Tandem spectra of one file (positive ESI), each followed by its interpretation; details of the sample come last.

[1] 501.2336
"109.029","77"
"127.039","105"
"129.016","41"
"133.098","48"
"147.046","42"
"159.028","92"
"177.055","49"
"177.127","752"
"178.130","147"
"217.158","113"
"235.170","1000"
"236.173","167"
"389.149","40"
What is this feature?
Ion C24H37O11+, likely [M+H]+ of C24H36O11; structure open. Estimated probability 0.91. RT = 4.0 min.
Peaks:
m/z 109.029 C6H5O2+
m/z 127.039 C6H7O3+
m/z 159.028 C6H7O5+
m/z 177.055 C10H9O3+
m/z 177.127 C12H17O+
m/z 217.158 C15H21O+
m/z 235.170 C15H23O2+

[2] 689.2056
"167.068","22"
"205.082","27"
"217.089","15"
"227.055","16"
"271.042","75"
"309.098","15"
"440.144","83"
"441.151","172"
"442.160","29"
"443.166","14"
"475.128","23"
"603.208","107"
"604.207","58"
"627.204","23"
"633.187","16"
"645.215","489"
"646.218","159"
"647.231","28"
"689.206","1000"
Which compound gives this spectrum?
Ion C31H38NaO16+, likely [M+Na]+ of C31H38O16; structure open. Estimated probability 0.95. RT = 4.2 min.
Peaks:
m/z 167.068 C7H12NaO3+
m/z 205.082 C10H14NaO3+
m/z 271.042 C9H12NaO8+
m/z 603.208 C30H35O13+ (CH3NaO3 lost)
m/z 604.207 C28H37NaO13+•
m/z 627.204 C30H36NaO13+ (CH2O3 lost)
m/z 645.215 C30H38NaO14+ (CO2 lost)
m/z 689.206 C31H38NaO16+ precursor

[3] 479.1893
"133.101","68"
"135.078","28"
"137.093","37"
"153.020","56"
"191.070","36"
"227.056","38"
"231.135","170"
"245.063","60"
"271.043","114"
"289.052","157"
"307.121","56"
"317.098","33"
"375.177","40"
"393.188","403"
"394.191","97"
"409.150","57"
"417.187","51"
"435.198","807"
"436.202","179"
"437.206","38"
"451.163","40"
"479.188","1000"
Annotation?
Ion C22H32NaO10+, likely [M+Na]+ of C22H32O10; structure open. Estimated probability 0.94. RT = 4.3 min.
Peaks:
m/z 133.101 C10H13+
m/z 137.093 C7H14NaO+
m/z 191.070 C11H11O3+
m/z 231.135 C13H20NaO2+
m/z 289.052 C9H14NaO9+ (C13H18O lost)
m/z 317.098 C15H18NaO6+ (C7H14O4 lost)
m/z 393.188 C19H30NaO7+ (C3H2O3 lost)
m/z 409.150 C20H25O9+ (C2H7NaO lost)
m/z 417.187 C21H30NaO7+ (CH2O3 lost)
m/z 435.198 C21H32NaO8+ (CO2 lost)
m/z 479.188 C22H32NaO10+ precursor
Candidates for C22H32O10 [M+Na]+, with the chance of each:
CC1=CC(=O)CC(C)(C)C1C=CC(C)OC1OC(COC(=O)CC(=O)O)C(O)C(O)C1O (in silico) (0.19)
none of these (0.81)

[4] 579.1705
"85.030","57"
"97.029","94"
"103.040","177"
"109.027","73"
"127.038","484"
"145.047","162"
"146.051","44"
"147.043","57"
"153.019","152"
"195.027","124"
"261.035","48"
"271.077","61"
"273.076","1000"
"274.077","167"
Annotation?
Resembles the [M+H]+ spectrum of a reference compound (CC(O)(CC(=O)O)CC(=O)OCC1OC(Oc2c(-c3ccc(O)cc3)oc3cc(O)cc(O)c3c2=O)C(O)C(O)C1O, m/z 593.1501); the precursor differs by +H2 -O. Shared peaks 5, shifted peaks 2. So [M+H]+ of C27H30O14. Treat the relationship as a lead only. RT = 4.4 min.
Peaks:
m/z 103.040 C4H7O3+
m/z 109.027 C6H5O2+
m/z 127.038 C6H7O3+
m/z 273.076 C15H13O5+

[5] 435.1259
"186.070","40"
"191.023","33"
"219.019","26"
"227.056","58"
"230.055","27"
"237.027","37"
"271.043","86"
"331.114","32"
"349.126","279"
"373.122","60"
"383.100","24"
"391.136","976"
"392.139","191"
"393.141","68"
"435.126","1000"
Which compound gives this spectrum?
Ion C19H24NaO10+, likely [M+Na]+ of C19H24O10; structure open. Estimated probability 0.96. RT = 4.5 min.
Peaks:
m/z 227.056 C10H11O6+
m/z 349.126 C16H22NaO7+ (C3H2O3 lost)
m/z 391.136 C18H24NaO8+ (CO2 lost)
m/z 435.126 C19H24NaO10+ precursor
Candidates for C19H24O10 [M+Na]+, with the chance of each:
C=CCc1ccc(OC2OC(COC(=O)CC(=O)O)C(O)C(O)C2O)c(OC)c1 (0.45)
none of these (0.55)

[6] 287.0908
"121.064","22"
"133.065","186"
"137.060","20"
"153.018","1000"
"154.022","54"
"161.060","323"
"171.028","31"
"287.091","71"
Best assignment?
Level 2: isosakuranetin | C16H14O5 | [M+H]+ | COc1ccc(C2CC(=O)c3c(O)cc(O)cc3O2)cc1. RT = 4.5 min.
Peaks:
m/z 121.064 C8H9O+ (C8H6O4 lost)
m/z 133.065 C9H9O+ (C7H6O4 lost)
m/z 137.060 C8H9O2+ (C8H6O3 lost)
m/z 153.018 C7H5O4+ (C9H10O lost)
m/z 161.060 C10H9O2+ (C6H6O3 lost)
m/z 287.091 C16H15O5+ precursor

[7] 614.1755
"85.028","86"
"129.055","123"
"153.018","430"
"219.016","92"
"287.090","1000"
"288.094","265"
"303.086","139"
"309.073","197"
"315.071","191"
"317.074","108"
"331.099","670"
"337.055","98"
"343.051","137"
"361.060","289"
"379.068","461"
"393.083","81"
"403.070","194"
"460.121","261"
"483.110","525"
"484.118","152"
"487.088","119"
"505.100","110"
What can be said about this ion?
No annotation. RT = 4.6 min

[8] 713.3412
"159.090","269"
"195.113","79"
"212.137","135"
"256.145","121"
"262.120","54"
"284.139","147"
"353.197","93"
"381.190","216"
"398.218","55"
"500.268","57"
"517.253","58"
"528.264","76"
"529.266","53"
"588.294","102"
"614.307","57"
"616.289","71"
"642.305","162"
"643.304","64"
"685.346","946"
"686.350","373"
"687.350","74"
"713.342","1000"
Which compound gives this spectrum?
Ion C37H45N8O7+, likely [M+H]+ of C37H44N8O7; structure open. Estimated probability 0.98. RT = 4.8 min.
Peaks:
m/z 159.090 C10H11N2+
m/z 195.113 C10H15N2O2+
m/z 212.137 C8H16N6O+•
m/z 284.139 C16H18N3O2+
m/z 353.197 C20H25N4O2+
m/z 500.268 C34H34N3O+
m/z 614.307 C33H40N7O5+ (C4H5NO2 lost)
m/z 685.346 C36H45N8O6+ (CO lost)
m/z 713.342 C37H45N8O7+ precursor
Candidates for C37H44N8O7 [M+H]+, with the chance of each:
CC1NC(=O)CNC(=O)CNC(=O)C(Cc2ccccc2)NC(=O)C(Cc2c[nH]c3ccccc23)NC(=O)C2CCCN2C(=O)C2CCCN2C1=O (in silico) (0.21)
none of these (0.79)

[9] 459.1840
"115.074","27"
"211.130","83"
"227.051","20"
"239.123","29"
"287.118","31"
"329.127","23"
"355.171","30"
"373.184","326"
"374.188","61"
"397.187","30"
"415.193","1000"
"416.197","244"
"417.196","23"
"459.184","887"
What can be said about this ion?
Ion C19H32NaO11+, likely [M+Na]+ of C19H32O11; structure open. Estimated probability 0.91. RT = 4.8 min.
Peaks:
m/z 211.130 C10H20NaO3+
m/z 415.193 C18H32NaO9+ (CO2 lost)
m/z 459.184 C19H32NaO11+ precursor

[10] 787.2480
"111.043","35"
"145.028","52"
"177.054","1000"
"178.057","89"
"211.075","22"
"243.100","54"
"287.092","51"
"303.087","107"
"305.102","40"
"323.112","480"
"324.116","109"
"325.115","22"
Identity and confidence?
Ion formula C38H43O18+; adduct and structure open. Class: Flavonoids. Estimated probability 0.98. RT = 4.9 min.
Peaks:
m/z 145.028 C9H5O2+
m/z 177.054 C10H9O3+
m/z 243.100 C15H15O3+
m/z 287.092 C16H15O5+
m/z 303.087 C16H15O6+
m/z 305.102 C16H17O6+
m/z 323.112 C16H19O7+

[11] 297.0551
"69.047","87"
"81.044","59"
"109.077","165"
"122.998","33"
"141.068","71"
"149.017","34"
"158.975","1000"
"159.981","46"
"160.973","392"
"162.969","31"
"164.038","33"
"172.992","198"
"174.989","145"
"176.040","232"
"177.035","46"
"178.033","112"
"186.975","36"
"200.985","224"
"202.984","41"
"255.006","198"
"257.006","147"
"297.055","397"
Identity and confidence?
Best structure, with high confidence: imazalil, C=CCOC(Cn1ccnc1)c1ccc(Cl)cc1Cl (C14H14Cl2N2O, [M+H]+). Class: Benzene and substituted derivatives. Estimated probability 1.00. RT = 4.9 min.
Peaks:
m/z 81.044 C4H5N2+ (piece *Cn1ccnc1)
m/z 141.068 C11H9+ (C3H6Cl2N2O lost)
m/z 158.975 C7H5Cl2+ (C7H10N2O lost)
m/z 172.992 C8H7Cl2+ (C6H8N2O lost)
m/z 200.985 C9H7Cl2O+ (C5H8N2 lost)
m/z 255.006 C11H9Cl2N2O+ (C3H6 lost)
m/z 297.055 C14H15Cl2N2O+ precursor
Candidates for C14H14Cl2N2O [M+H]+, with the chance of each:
imazalil, C=CCOC(Cn1ccnc1)c1ccc(Cl)cc1Cl (1.00)
none of these (0.00)

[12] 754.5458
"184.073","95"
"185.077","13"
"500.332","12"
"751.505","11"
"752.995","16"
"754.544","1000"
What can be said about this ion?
Not annotated. RT = 9.6 min

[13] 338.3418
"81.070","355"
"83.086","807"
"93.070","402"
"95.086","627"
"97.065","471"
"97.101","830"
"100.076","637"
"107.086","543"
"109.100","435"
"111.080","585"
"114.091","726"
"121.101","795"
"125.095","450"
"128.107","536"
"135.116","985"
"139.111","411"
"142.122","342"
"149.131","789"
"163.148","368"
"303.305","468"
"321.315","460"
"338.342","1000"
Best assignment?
Ion formula C22H44NO+; adduct and structure open. Estimated probability 1.00. RT = 9.7 min.
Peaks:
m/z 81.070 C6H9+
m/z 83.086 C6H11+
m/z 93.070 C7H9+
m/z 95.086 C7H11+
m/z 97.065 C6H9O+
m/z 97.101 C7H13+
m/z 100.076 C5H10NO+
m/z 107.086 C8H11+
m/z 109.100 C8H13+
m/z 111.080 C7H11O+
m/z 114.091 C6H12NO+
m/z 121.101 C9H13+
m/z 125.095 C8H13O+
m/z 128.107 C7H14NO+
m/z 135.116 C10H15+
m/z 139.111 C9H15O+ (C13H29N lost)
m/z 142.122 C8H16NO+ (C14H28 lost)
m/z 149.131 C11H17+ (C11H27NO lost)
m/z 163.148 C12H19+ (C10H25NO lost)
m/z 303.305 C22H39+ (H2O + NH3 lost)
m/z 321.315 C22H41O+ (NH3 lost)
m/z 338.342 C22H44NO+ precursor

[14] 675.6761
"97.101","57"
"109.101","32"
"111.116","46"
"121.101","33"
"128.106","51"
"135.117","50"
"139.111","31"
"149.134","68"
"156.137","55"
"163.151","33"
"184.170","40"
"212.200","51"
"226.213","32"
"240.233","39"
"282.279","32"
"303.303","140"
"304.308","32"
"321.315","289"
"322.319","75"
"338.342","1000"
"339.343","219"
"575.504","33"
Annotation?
Ion formula C44H87N2O2+; adduct and structure open. Estimated probability 1.00. RT = 9.7 min.
Peaks:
m/z 97.101 C7H13+
m/z 111.116 C8H15+
m/z 128.106 C7H14NO+
m/z 135.117 C10H15+
m/z 156.137 C9H18NO+
m/z 212.200 C13H26NO+
m/z 303.303 C22H39+
m/z 321.315 C22H41O+
m/z 338.342 C22H44NO+

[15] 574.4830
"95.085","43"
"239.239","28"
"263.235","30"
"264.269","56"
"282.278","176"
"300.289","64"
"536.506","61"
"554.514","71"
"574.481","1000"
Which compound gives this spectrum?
No confident match or formula. RT = 10.6 min

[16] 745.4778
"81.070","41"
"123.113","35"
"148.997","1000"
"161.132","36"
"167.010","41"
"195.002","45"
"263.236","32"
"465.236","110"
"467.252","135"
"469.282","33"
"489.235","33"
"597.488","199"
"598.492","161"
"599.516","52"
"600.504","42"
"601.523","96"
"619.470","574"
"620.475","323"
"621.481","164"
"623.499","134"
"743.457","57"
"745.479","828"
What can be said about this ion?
Ion C41H71NaO8P+, likely [M+Na]+ of C41H71O8P; structure open. Estimated probability 0.93. RT = 11.0 min.
Peaks:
m/z 81.070 C6H9+
m/z 148.997 C2H7NaO4P+
m/z 195.002 C3H9NaO6P+
m/z 597.488 C39H65O4+ (C2H6NaO4P lost)
m/z 621.481 C39H66NaO4+ (C2H5O4P lost)
m/z 623.499 C39H68NaO4+ (C2H3O4P lost)
m/z 745.479 C41H71NaO8P+ precursor
Candidates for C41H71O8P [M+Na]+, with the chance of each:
CCC=CCC=CCC=CCCCCCCCC(=O)OC(COC(=O)CCCCCCCC=CCC=CCCCCC)COP(=O)(O)OCC (0.30)
none of these (0.70)

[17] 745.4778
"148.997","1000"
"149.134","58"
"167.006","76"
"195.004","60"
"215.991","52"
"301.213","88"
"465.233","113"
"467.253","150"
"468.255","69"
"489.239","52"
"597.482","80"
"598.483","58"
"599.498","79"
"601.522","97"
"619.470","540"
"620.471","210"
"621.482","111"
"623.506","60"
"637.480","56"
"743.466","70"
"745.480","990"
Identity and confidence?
Ion C41H71NaO8P+, likely [M+Na]+ of C41H71O8P; structure open. Estimated probability 0.93. RT = 11.6 min.
Peaks:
m/z 148.997 C2H7NaO4P+
m/z 301.213 C18H30NaO2+
m/z 465.233 C23H39NaO6P+
m/z 489.239 C25H39NaO6P+
m/z 621.482 C39H66NaO4+ (C2H5O4P lost)
m/z 745.480 C41H71NaO8P+ precursor
Candidates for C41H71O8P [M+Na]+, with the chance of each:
CCC=CCC=CCC=CCCCCCCCC(=O)OC(COC(=O)CCCCCCCC=CCC=CCCCCC)COP(=O)(O)OCC (0.30)
none of these (0.70)

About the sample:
Source given for the study: food metagenome
Mass spectrometer: maXis
Material: Orange_peel
Setting: solid material, frozen
Extract: ethanol-water (19:1)
Method: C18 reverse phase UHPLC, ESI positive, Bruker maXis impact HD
Food category: food_source_plant
Title: GFOP - Food - Beverage - Data set 1
Tags: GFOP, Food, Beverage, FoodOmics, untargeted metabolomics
